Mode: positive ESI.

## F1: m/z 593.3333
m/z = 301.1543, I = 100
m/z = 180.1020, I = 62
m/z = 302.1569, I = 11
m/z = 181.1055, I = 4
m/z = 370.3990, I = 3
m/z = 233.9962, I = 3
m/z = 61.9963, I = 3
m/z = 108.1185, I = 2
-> The ion is C33H45N4O6+. Class: Tetrapyrroles and derivatives. Elutes at 396 s.
Annotated peaks: 301.1543 C17H21N2O3+ | 180.1020 C10H14NO2+

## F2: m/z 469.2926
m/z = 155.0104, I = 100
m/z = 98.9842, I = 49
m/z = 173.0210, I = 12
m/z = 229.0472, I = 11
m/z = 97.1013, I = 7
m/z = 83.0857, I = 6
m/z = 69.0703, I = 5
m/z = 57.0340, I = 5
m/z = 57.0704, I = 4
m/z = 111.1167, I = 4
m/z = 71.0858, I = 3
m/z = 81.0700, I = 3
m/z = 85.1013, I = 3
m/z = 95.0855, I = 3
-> Lipid LPG O-16:1 (C22H45O8P, [M+H]+); chains and positions are not fixed. Elutes at 398 s.
Annotated peaks: 229.0472 C6H14O7P+ | 173.0210 C3H10O6P+ | 155.0104 C3H8O5P+ | 98.9842 H4O4P+ | 97.1013 C7H13+ | 83.0857 C6H11+ | 69.0703 C5H9+ | 57.0704 C4H9+ | 57.0340 C3H5O+

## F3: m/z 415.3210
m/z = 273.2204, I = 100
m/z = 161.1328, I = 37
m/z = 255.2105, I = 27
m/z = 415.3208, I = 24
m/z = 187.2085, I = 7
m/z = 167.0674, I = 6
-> The ion is C27H43O3+. Elutes at 400 s.
Possible structures for C27H42O3 [M+H]+ (probability): CC1COC23OC4CC5C6CCC7CC(O)CCC7(C)C6CCC5(C)C4C2(C)C3C1, p=7% | CC1C=CC2(OC1)OC1CC3C4CCC5CC(O)CCC5(C)C4CCC3(C)C1C2C (in silico), p=5% | none of these, p=88%
Annotated peaks: 415.3208 precursor | 273.2204 C19H29O+ | 255.2105 C19H27+ | 161.1328 C12H17+

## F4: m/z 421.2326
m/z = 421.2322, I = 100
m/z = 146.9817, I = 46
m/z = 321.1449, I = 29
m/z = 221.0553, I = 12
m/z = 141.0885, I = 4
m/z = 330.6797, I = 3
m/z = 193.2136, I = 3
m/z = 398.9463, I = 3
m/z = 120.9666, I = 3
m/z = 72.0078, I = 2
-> Likely formula C18H39O7P ([M+Na]+, ion C18H39NaO7P+). Class: Organic phosphoric acids and derivatives. Elutes at 393 s.
Possible structures for C18H39O7P [M+Na]+ (probability): Tri(butoxyethyl)phosphate, CCCCOCCOP(=O)(OCCOCCCC)OCCOCCCC, p=17% | none of these, p=83%
Annotated peaks: 421.2322 precursor | 321.1449 C12H27NaO6P+ | 221.0553 C6H15NaO5P+ | 146.9817 C2H5NaO4P+ | 141.0885 C6H14NaO2+

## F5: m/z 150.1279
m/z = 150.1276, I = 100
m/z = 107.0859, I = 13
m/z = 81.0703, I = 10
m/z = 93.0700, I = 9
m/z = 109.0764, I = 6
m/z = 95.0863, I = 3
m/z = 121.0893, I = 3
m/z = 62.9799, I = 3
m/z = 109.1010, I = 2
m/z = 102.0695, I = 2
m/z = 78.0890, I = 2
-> The ion is C10H16N+. Elutes at 395 s.
Annotated peaks: 150.1276 precursor | 121.0893 C8H11N+• | 109.1010 C8H13+ | 107.0859 C8H11+ | 95.0863 C7H11+ | 93.0700 C7H9+ | 81.0703 C6H9+

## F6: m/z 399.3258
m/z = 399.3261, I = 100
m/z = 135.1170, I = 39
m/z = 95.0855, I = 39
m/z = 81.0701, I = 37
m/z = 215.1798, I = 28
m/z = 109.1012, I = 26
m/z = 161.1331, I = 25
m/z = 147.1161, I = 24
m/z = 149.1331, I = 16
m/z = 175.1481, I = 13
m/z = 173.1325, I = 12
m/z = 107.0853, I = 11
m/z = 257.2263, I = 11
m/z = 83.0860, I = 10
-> The ion is C27H43O2+. Elutes at 401 s.
Possible structures (probability): 3-hydroxy-5-cholestenoic acid, CC(CCCC(C)C1CCC2C3CC=C4CC(O)CCC4(C)C3CCC12C)C(=O)O as [M+H-H2O]+, p=7% | 3beta,7beta-Dihydroxy-5beta-cholestan-26-oic acid, CC(CCCC(C)C1CCC2C3C(O)CC4CC(O)CCC4(C)C3CCC12C)C(=O)O as [M+H-2H2O]+, p=6% | none of these, p=87%
Annotated peaks: 399.3261 precursor | 257.2263 C19H29+ | 215.1798 C16H23+ | 175.1481 C13H19+ | 173.1325 C13H17+ | 161.1331 C12H17+ | 149.1331 C11H17+ | 147.1161 C11H15+ | 135.1170 C10H15+ | 109.1012 C8H13+ | 107.0853 C8H11+ | 95.0855 C7H11+ | 83.0860 C6H11+ | 81.0701 C6H9+

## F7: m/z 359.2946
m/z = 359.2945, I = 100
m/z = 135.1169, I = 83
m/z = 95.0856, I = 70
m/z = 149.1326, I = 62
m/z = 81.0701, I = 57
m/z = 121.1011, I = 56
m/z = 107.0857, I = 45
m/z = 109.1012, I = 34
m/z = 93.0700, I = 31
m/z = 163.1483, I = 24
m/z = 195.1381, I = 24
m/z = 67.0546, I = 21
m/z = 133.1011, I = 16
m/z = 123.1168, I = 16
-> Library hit: Lithocholic acid; C24H40O3; [M+H-H2O]+; CC(CCC(=O)O)C1CCC2C3CCC4CC(O)CCC4(C)C3CCC12C. Elutes at 397 s.
Annotated peaks: 359.2945 precursor | 195.1381 C12H19O2+ | 163.1483 C12H19+ | 149.1326 C11H17+ | 135.1169 C10H15+ | 133.1011 C10H13+ | 123.1168 C9H15+ | 121.1011 C9H13+ | 109.1012 C8H13+ | 107.0857 C8H11+ | 95.0856 C7H11+ | 93.0700 C7H9+ | 81.0701 C6H9+ | 67.0546 C5H7+

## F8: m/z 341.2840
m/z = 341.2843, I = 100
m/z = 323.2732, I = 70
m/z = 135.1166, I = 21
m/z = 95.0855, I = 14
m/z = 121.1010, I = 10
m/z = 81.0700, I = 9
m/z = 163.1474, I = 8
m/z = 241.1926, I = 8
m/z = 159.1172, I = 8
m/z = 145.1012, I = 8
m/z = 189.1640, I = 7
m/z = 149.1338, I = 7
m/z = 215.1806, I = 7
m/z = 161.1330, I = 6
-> The ion is C24H37O+. Class: Steroids and steroid derivatives. Elutes at 397 s.
Possible structures (probability): CC(CCC=O)C1CCC2C3CCC4CC(O)CCC4(C)C3=CCC12C as [M+H-H2O]+, p=4% | CC(=O)CCCC1CCC2C3CC=C4CC(O)CCC4(C)C3CCC12C as [M+H-H2O]+, p=3% | Lithocholic acid, CC(CCC(=O)O)C1CCC2C3CCC4CC(O)CCC4(C)C3CCC12C as [M+H-2H2O]+, p=3% | none of these, p=90%
Annotated peaks: 341.2843 precursor | 323.2732 C24H35+ | 189.1640 C14H21+ | 163.1474 C12H19+ | 161.1330 C12H17+ | 159.1172 C12H15+ | 145.1012 C11H13+ | 135.1166 C10H15+ | 121.1010 C9H13+ | 95.0855 C7H11+ | 81.0700 C6H9+

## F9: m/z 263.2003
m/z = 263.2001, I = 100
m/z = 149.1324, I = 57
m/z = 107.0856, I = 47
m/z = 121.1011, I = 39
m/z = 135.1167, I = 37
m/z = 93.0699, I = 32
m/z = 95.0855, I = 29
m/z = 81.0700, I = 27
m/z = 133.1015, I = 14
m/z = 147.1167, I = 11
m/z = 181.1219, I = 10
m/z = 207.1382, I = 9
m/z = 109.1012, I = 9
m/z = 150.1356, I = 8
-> The ion is C17H27O2+. Class: Prenol lipids. Elutes at 403 s.
Annotated peaks: 263.2001 precursor | 207.1382 C13H19O2+ | 181.1219 C11H17O2+ | 149.1324 C11H17+ | 147.1167 C11H15+ | 135.1167 C10H15+ | 133.1015 C10H13+ | 121.1011 C9H13+ | 109.1012 C8H13+ | 107.0856 C8H11+ | 95.0855 C7H11+ | 93.0699 C7H9+ | 81.0700 C6H9+

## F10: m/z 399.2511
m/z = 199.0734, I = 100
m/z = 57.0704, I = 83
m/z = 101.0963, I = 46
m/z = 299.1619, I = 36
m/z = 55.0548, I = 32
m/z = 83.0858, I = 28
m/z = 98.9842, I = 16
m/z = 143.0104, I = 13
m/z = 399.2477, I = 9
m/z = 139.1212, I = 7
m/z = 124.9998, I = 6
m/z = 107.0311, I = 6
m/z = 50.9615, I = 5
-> Best structure, with high confidence: Tri(butoxyethyl)phosphate, CCCCOCCOP(=O)(OCCOCCCC)OCCOCCCC (C18H39O7P, [M+H]+). Class: Organic phosphoric acids and derivatives. Elutes at 391 s.
Possible structures for C18H39O7P [M+H]+ (probability): Tri(butoxyethyl)phosphate, CCCCOCCOP(=O)(OCCOCCCC)OCCOCCCC, p=97% | none of these, p=3%
Annotated peaks: 399.2477 precursor | 299.1619 C12H28O6P+ (piece *OP(=O)(OCCOCCCC)OCCOCCCC) | 199.0734 C6H16O5P+ | 143.0104 C2H8O5P+ | 124.9998 C2H6O4P+ | 101.0963 C6H13O+ (piece *CCOCCCC) | 98.9842 H4O4P+ | 83.0858 C6H11+ | 57.0704 C4H9+ (piece *CCCC) | 55.0548 C4H7+

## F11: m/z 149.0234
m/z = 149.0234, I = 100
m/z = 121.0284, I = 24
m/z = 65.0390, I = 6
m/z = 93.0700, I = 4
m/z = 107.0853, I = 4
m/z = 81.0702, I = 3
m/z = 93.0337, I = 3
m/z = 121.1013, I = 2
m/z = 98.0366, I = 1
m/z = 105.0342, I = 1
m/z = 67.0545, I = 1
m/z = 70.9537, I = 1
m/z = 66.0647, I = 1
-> The ion is C8H5O3+. Elutes at 402 s.
Annotated peaks: 149.0234 precursor | 121.0284 C7H5O2+ | 93.0337 C6H5O+ | 65.0390 C5H5+

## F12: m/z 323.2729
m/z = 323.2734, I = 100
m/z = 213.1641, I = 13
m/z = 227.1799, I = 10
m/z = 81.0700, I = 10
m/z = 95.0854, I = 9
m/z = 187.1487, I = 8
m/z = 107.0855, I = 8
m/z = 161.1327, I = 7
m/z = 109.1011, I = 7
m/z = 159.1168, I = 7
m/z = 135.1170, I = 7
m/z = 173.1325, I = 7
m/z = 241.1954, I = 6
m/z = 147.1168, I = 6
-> The ion is C24H35+. Elutes at 403 s.
Annotated peaks: 323.2734 precursor | 241.1954 C18H25+ | 227.1799 C17H23+ | 213.1641 C16H21+ | 187.1487 C14H19+ | 173.1325 C13H17+ | 161.1327 C12H17+ | 159.1168 C12H15+ | 147.1168 C11H15+ | 135.1170 C10H15+ | 109.1011 C8H13+ | 107.0855 C8H11+ | 95.0854 C7H11+ | 81.0700 C6H9+

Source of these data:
Sample origin: Rattus norvegicus
Mass spectrometer: Q Exactive
Setting: site MI
Extract: 50% MeOH
Material: cecum
Method: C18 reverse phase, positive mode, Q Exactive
Title: CMI - SEED - Cecum Metabolomics
MassIVE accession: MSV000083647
